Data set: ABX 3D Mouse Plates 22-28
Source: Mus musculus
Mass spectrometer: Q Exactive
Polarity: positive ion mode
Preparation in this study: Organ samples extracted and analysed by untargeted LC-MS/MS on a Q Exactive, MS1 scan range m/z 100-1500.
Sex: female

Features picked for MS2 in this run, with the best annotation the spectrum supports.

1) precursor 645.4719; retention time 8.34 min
m/z 55.055 (103) "C4H7+";
m/z 67.055 (362) "C5H7+";
m/z 69.070 (256) "C5H9+";
m/z 71.086 (287) "C5H11+";
m/z 79.054 (290) "C6H7+";
m/z 81.070 (358) "C6H9+";
m/z 83.086 (174) "C6H11+";
m/z 91.054 (172) "C7H7+";
m/z 93.070 (429) "C7H9+";
m/z 95.049 (152) "C6H7O+";
m/z 95.085 (278) "C7H11+";
m/z 97.101 (127) "C7H13+";
m/z 99.080 (349) "C6H11O+";
m/z 105.070 (174) "C8H9+";
m/z 107.085 (282) "C8H11+";
m/z 109.101 (265) "C8H13+";
m/z 119.085 (151) "C9H11+";
m/z 121.101 (233) "C9H13+";
m/z 125.096 (117) "C8H13O+";
m/z 133.101 (183) "C10H13+";
m/z 135.117 (233) "C10H15+";
m/z 145.101 (101) "C11H13+";
m/z 147.117 (230) "C11H15+";
m/z 149.132 (107) "C11H17+";
m/z 151.112 (474) "C10H15O+";
m/z 161.132 (222) "C12H17+";
m/z 163.148 (94) "C12H19+";
m/z 171.117 (114) "C13H15+";
m/z 179.143 (400) "C12H19O+";
m/z 227.127 (128) "C12H19O4+";
m/z 241.195 (100) "C18H25+";
m/z 259.204 (100);
m/z 277.215 (999) "C18H29O2+";
m/z 293.210 (110) "C18H29O3+";
m/z 351.252 (445) "C21H35O4+";
m/z 627.461 (144) "C39H63O6+ loss of H2O"
Interpretation: Ion C39H65O7+, likely [M+H]+ of C39H64O7; structure open.

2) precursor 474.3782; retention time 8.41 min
m/z 57.070 (86) "C4H9+";
m/z 67.054 (491) "C5H7+";
m/z 71.086 (100) "C5H11+";
m/z 95.085 (99) "C7H11+";
m/z 109.101 (692) "C8H13+";
m/z 155.010 (71);
m/z 155.107 (116) "C9H15O2+";
m/z 173.117 (319) "C9H17O3+";
m/z 174.810 (56);
m/z 183.041 (72);
m/z 211.205 (61) "C14H27O+";
m/z 229.143 (690) "C12H21O4+";
m/z 285.242 (999) "C17H33O3+ loss of C9H19NO3";
m/z 439.341 (364) "C26H47O5+ loss of H2O + NH3"
Interpretation: Composition C26H52NO6+; not identified further. Class: Glycerolipids.

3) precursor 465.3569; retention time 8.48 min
m/z 55.055 (70) "C4H7+";
m/z 57.070 (37);
m/z 67.055 (790) "C5H7+";
m/z 69.070 (167) "C5H9+";
m/z 71.050 (50) "C4H7O+";
m/z 71.086 (44) "C5H11+";
m/z 79.054 (60) "C6H7+";
m/z 81.070 (248) "C6H9+";
m/z 83.086 (216) "C6H11+";
m/z 93.070 (71) "C7H9+";
m/z 95.085 (225) "C7H11+";
m/z 97.065 (38);
m/z 97.101 (69) "C7H13+";
m/z 109.101 (999) "C8H13+";
m/z 111.117 (44) "C8H15+";
m/z 121.101 (171) "C9H13+";
m/z 123.117 (60) "C9H15+";
m/z 135.117 (74) "C10H15+";
m/z 155.107 (52) "C9H15O2+";
m/z 173.117 (204) "C9H17O3+";
m/z 227.277 (37);
m/z 279.113 (38);
m/z 296.900 (38)
Interpretation: The ion is best explained as C28H49O5+.

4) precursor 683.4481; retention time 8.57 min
m/z 55.055 (51) "C4H7+";
m/z 67.055 (105) "C5H7+";
m/z 69.070 (54) "C5H9+";
m/z 71.086 (202) "C5H11+";
m/z 81.070 (216) "C6H9+";
m/z 83.086 (95) "C6H11+";
m/z 93.070 (115) "C7H9+";
m/z 95.085 (110) "C7H11+";
m/z 97.101 (57) "C7H13+";
m/z 99.080 (206) "C6H11O+";
m/z 107.085 (87) "C8H11+";
m/z 109.101 (95) "C8H13+";
m/z 119.086 (60) "C9H11+";
m/z 135.116 (65) "C10H15+";
m/z 152.051 (50);
m/z 161.132 (57) "C12H17+";
m/z 227.127 (64) "C12H19O4+";
m/z 265.857 (56);
m/z 317.208 (895) "C18H30NaO3+";
m/z 333.204 (402) "C18H30NaO4+";
m/z 351.254 (57) "C21H35O4+";
m/z 373.236 (529) "C23H33O4+";
m/z 389.230 (192) "C21H34NaO5+";
m/z 429.884 (61);
m/z 683.450 (999) "precursor"
Interpretation: Ion C39H64NaO8+, likely [M+Na]+ of C39H64O8; structure open. Class: Fatty Acyls.

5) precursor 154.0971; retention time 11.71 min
m/z 59.061 (36);
m/z 68.050 (23);
m/z 70.065 (70) "C4H8N+ loss of C3H4N2O";
m/z 71.061 (30);
m/z 72.937 (40);
m/z 84.044 (29);
m/z 84.056 (22);
m/z 86.060 (30);
m/z 95.060 (40) "C5H7N2+ loss of C2H5NO";
m/z 108.081 (22);
m/z 109.076 (24);
m/z 110.060 (22);
m/z 110.084 (27);
m/z 111.066 (72);
m/z 111.091 (37);
m/z 112.050 (114) "C4H6N3O+ loss of C3H6";
m/z 112.075 (104) "C6H10NO+ loss of CH2N2";
m/z 112.087 (139) "C5H10N3+ loss of C2H2O";
m/z 113.071 (135) "C5H9N2O+ loss of C2H3N";
m/z 113.081 (22);
m/z 113.107 (90);
m/z 113.964 (125);
m/z 126.066 (999) "C5H8N3O+ loss of C2H4";
m/z 126.091 (25);
m/z 131.974 (42);
m/z 136.077 (21);
m/z 136.087 (114) "C7H10N3+ loss of H2O";
m/z 148.976 (25);
m/z 154.097 (992) "precursor"
Interpretation: Composition C7H12N3O+; not identified further.

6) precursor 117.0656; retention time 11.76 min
m/z 56.050 (999) "C3H6N+ loss of CH3NO2";
m/z 57.053 (23);
m/z 58.066 (243) "C3H8N+ loss of CHNO2";
m/z 59.073 (349);
m/z 72.081 (47);
m/z 74.097 (683);
m/z 75.055 (78) "C2H7N2O+ loss of C2H2O";
m/z 75.100 (70);
m/z 76.039 (407) "C2H6NO2+ loss of C2H3N";
m/z 76.933 (35);
m/z 85.040 (949) "C3H5N2O+ loss of CH4O";
m/z 86.043 (32);
m/z 90.011 (30);
m/z 100.112 (25);
m/z 117.066 (595) "precursor"
Interpretation: Composition C4H9N2O2+; not identified further.

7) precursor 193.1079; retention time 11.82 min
m/z 58.066 (72) "C3H8N+ loss of C6H5N3O";
m/z 70.065 (66) "C4H8N+ loss of C5H5N3O";
m/z 107.060 (226) "C6H7N2+ loss of C3H6N2O";
m/z 107.967 (53);
m/z 109.076 (127) "C6H9N2+ loss of C3H4N2O";
m/z 110.071 (62) "C5H8N3+ loss of C4H5NO";
m/z 111.055 (58) "C5H7N2O+ loss of C4H6N2";
m/z 111.091 (105) "C6H11N2+ loss of C3H2N2O";
m/z 124.087 (122) "C6H10N3+ loss of C3H3NO";
m/z 133.076 (54) "C8H9N2+ loss of CH4N2O";
m/z 134.071 (300) "C7H8N3+ loss of C2H5NO";
m/z 134.096 (75);
m/z 135.044 (283);
m/z 135.055 (124) "C7H7N2O+ loss of C2H6N2";
m/z 135.066 (85) "C6H7N4+ loss of C3H6O";
m/z 135.091 (308) "C8H11N2+ loss of CH2N2O";
m/z 136.087 (53) "C7H10N3+ loss of C2H3NO";
m/z 146.974 (90);
m/z 148.087 (146) "C8H10N3+ loss of CH3NO";
m/z 150.066 (88) "C7H8N3O+ loss of C2H5N";
m/z 150.102 (145) "C8H12N3+ loss of HNCO";
m/z 151.086 (94) "C8H11N2O+ loss of CH2N2";
m/z 151.098 (350) "C7H11N4+ loss of C2H2O";
m/z 151.123 (86);
m/z 152.082 (495) "C7H10N3O+ loss of C2H3N";
m/z 152.118 (165);
m/z 153.065 (101);
m/z 153.077 (51) "C6H9N4O+ loss of C3H4";
m/z 165.113 (94) "C8H13N4+ loss of CO";
m/z 169.990 (100);
m/z 175.084 (71);
m/z 175.098 (101) "C9H11N4+ loss of H2O";
m/z 176.082 (487) "C9H10N3O+ loss of NH3";
m/z 176.118 (167);
m/z 177.077 (73) "C8H9N4O+ loss of CH4";
m/z 193.108 (999) "precursor"
Interpretation: Tentative composition C9H13N4O+.
